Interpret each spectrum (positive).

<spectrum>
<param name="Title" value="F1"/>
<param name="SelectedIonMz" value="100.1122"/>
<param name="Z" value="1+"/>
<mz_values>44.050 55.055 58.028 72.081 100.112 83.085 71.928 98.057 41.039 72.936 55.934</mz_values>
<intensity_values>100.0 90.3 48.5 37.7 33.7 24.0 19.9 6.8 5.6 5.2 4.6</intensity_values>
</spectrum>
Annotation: Likely formula C6H13N ([M+H]+, ion C6H14N+).
Ranked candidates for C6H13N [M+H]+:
CC1CCCCN1 (13%)
Cyclohexylamine, NC1CCCCC1 (6%)
2,5-dimethylpyrrolidine, CC1CCC(C)N1 (3%)
none of these (78%)

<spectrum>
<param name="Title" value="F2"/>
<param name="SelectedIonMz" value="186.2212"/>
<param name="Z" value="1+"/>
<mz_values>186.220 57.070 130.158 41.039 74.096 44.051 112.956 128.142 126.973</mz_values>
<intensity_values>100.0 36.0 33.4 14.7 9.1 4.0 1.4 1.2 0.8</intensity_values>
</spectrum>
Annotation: Ion formula C12H28N+; adduct and structure open.

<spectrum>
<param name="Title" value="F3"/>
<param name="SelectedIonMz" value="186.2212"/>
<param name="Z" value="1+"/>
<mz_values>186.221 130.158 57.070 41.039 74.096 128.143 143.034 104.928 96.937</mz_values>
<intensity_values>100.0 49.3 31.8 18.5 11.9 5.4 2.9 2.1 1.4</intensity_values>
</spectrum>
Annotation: Peaks explained: 130.158 C8H20N+, 74.096 C4H12N+, 57.070 C4H9+, 41.039 C3H5+. Ion formula C12H28N+; adduct and structure open. Class: Organonitrogen compounds.

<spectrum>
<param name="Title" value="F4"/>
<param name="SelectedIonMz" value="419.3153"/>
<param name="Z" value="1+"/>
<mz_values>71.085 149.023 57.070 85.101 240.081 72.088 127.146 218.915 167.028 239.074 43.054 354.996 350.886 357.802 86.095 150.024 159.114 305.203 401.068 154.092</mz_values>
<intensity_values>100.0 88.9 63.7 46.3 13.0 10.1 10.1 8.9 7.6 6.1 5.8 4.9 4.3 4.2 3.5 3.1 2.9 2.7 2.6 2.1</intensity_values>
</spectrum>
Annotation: [M+H]+ of Bis(3,5,5-trimethylhexyl) phthalate (C26H42O4); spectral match. CC(CCOC(=O)c1ccccc1C(=O)OCCC(C)CC(C)(C)C)CC(C)(C)C Isomers are not excluded.

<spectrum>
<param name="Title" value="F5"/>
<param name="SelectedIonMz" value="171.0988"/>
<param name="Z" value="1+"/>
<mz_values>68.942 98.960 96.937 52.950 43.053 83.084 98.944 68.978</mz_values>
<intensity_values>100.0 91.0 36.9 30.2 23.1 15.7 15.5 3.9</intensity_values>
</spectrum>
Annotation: Unknown.

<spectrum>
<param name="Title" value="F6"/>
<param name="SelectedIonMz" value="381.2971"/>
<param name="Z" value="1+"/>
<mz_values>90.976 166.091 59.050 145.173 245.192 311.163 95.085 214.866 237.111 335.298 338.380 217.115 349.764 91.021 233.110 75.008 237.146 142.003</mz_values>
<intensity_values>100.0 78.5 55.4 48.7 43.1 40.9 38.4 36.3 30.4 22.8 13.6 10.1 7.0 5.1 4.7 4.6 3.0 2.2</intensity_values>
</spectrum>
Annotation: Unassigned.

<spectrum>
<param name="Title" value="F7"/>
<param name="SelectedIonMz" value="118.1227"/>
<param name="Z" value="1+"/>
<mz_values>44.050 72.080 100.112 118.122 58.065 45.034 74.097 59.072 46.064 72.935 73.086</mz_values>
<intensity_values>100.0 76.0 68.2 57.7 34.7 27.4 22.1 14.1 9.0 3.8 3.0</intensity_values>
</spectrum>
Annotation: Level 2: N,N-Diethylethanolamine | C6H15NO | [M+H]+ | CCN(CC)CCO. Belongs to Organic nitrogen compounds / Organonitrogen compounds.

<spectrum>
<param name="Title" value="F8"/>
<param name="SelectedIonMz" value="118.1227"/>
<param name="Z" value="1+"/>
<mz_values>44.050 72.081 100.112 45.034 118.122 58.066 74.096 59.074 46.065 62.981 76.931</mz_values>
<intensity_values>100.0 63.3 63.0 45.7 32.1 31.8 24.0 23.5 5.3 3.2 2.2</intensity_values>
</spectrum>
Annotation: C6H15NO, seen as [M+H]+. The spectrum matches N,N-Diethylethanolamine, CCN(CC)CCO (MSI level 2).

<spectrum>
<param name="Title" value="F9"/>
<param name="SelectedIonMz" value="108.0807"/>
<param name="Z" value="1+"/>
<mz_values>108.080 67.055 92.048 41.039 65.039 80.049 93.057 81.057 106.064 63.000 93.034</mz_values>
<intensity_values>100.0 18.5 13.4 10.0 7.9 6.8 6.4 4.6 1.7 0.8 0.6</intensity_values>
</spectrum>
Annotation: Ion formula C7H10N+; adduct and structure open. Class: Pyridines and derivatives.

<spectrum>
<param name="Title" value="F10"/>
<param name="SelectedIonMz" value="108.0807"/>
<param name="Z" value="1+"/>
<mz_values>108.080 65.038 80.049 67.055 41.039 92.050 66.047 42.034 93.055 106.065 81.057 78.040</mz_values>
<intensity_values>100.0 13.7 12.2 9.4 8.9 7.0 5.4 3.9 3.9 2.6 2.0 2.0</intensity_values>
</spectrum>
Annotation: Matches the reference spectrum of 2,6-Dimethylpyridine. Formula C7H9N, ion [M+H]+, structure Cc1cccc(C)n1. (Organoheterocyclic compounds / Pyridines and derivatives).

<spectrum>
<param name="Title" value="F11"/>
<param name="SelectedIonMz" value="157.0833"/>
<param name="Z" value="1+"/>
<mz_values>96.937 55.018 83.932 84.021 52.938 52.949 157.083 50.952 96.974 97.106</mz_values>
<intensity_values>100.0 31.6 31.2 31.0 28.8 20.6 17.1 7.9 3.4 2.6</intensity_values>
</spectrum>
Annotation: Unknown.

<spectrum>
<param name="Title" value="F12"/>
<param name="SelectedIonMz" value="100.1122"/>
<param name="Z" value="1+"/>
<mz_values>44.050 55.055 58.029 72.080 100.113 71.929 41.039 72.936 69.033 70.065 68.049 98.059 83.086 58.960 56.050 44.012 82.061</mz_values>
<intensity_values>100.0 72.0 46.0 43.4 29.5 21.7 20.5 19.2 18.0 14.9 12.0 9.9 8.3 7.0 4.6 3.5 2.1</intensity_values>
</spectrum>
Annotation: Likely formula C6H13N ([M+H]+, ion C6H14N+).
Ranked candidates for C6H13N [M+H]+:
CC1CCCCN1 (13%)
Cyclohexylamine, NC1CCCCC1 (6%)
2,5-dimethylpyrrolidine, CC1CCC(C)N1 (3%)
none of these (78%)

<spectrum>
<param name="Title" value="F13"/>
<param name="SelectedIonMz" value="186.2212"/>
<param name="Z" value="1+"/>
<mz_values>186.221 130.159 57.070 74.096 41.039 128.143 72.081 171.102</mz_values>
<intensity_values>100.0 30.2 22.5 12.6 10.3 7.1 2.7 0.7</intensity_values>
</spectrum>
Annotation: Fragment formulas: 130.159 C8H20N+, 74.096 C4H12N+, 57.070 C4H9+. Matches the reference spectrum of Tributylamine. Formula C12H27N, ion [M+H]+, structure CCCCN(CCCC)CCCC.

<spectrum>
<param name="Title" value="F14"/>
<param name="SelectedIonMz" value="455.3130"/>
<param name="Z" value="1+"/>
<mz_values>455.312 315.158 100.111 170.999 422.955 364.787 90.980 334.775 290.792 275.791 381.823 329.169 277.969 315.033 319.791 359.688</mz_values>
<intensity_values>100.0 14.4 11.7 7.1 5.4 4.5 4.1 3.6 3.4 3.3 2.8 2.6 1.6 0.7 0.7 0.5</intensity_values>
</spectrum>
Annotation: No confident match or formula.

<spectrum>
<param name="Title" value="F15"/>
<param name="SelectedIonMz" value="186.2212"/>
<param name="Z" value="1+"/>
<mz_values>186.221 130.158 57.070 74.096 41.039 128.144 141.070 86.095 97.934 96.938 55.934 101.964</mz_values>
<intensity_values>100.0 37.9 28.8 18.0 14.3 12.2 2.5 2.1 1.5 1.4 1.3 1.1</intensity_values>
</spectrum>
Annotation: Ion formula C12H28N+; adduct and structure open.

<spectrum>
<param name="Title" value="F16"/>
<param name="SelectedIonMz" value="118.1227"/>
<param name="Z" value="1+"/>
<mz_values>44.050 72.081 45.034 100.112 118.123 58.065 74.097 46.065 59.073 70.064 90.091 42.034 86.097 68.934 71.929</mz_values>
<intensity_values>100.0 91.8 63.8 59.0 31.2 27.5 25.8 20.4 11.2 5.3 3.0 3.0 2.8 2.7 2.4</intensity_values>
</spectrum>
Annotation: [M+H]+ of N,N-Diethylethanolamine (C6H15NO); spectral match. CCN(CC)CCO.

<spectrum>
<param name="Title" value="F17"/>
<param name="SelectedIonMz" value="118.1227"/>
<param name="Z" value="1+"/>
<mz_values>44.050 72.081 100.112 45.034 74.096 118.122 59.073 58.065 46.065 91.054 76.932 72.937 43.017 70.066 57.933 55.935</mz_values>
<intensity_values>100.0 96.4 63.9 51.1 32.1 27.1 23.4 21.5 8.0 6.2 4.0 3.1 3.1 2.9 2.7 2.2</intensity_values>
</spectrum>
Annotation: C6H15NO, seen as [M+H]+. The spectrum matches N,N-Diethylethanolamine, CCN(CC)CCO (MSI level 2).

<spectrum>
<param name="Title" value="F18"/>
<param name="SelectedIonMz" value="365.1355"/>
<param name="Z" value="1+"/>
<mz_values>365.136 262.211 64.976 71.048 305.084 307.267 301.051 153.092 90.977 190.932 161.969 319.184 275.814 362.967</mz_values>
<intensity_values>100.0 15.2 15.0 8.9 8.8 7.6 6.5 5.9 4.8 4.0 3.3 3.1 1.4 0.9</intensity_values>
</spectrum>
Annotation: Unknown.

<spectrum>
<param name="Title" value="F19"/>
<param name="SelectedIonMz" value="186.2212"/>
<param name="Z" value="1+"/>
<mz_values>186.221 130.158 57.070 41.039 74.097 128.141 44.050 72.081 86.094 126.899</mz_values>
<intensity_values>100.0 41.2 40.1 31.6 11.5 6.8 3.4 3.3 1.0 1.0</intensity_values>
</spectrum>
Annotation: Ion formula C12H28N+; adduct and structure open.

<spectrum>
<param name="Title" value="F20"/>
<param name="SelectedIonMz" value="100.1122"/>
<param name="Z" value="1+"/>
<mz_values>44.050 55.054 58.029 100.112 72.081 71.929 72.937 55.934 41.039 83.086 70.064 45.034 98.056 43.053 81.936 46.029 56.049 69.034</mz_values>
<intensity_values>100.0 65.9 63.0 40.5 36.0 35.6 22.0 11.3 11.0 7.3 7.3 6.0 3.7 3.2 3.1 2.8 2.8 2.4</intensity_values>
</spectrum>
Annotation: Likely formula C6H13N ([M+H]+, ion C6H14N+).
Ranked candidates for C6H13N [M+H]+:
CC1CCCCN1 (13%)
Cyclohexylamine, NC1CCCCC1 (6%)
2,5-dimethylpyrrolidine, CC1CCC(C)N1 (3%)
none of these (78%)

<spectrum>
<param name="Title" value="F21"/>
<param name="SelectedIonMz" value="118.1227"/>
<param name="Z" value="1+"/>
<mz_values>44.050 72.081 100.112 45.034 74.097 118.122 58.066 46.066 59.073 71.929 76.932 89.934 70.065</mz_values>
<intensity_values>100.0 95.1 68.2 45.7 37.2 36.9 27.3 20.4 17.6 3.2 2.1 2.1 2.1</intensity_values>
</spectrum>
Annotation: Putatively N,N-Diethylethanolamine (C6H15NO, [M+H]+): CCN(CC)CCO. (Organonitrogen compounds).

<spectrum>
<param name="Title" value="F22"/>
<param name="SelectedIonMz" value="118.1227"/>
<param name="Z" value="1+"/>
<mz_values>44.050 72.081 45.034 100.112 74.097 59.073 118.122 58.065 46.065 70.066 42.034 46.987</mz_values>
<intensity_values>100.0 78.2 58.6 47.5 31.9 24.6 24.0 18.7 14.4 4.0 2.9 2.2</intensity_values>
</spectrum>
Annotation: [M+H]+ of N,N-Diethylethanolamine (C6H15NO); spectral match. CCN(CC)CCO. Class: Organic nitrogen compounds > Organonitrogen compounds.

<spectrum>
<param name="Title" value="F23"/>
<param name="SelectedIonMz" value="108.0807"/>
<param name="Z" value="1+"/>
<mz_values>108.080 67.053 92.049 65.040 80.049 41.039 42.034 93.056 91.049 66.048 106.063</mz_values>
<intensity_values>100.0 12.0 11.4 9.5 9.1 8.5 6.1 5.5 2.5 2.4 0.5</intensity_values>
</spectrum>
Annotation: Neutral formula C7H9N ([M+H]+); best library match 2,6-Dimethylpyridine, SMILES Cc1cccc(C)n1.

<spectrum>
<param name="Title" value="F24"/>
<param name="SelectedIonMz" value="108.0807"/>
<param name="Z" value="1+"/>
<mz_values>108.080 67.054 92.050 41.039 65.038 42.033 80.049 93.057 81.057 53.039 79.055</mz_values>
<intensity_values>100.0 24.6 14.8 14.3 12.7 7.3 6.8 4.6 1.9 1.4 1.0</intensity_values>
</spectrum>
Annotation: The precursor loses C2H4 (ethylene) to 80.049, C2H3N (acetonitrile) to 67.054. 2,6-Dimethylpyridine, C7H9N, [M+H]+, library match (level 2). SMILES c1(C)cccc(C)n1.

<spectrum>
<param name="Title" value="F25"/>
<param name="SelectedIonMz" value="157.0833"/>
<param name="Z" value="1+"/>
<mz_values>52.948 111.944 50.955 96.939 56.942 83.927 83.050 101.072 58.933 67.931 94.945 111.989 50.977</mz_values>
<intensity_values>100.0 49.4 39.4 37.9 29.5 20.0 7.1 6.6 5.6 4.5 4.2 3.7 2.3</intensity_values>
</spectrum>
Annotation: Not annotated.

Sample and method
Sample origin: Homo sapiens
Instrument: 6545 Q-TOF LC/MS
Project: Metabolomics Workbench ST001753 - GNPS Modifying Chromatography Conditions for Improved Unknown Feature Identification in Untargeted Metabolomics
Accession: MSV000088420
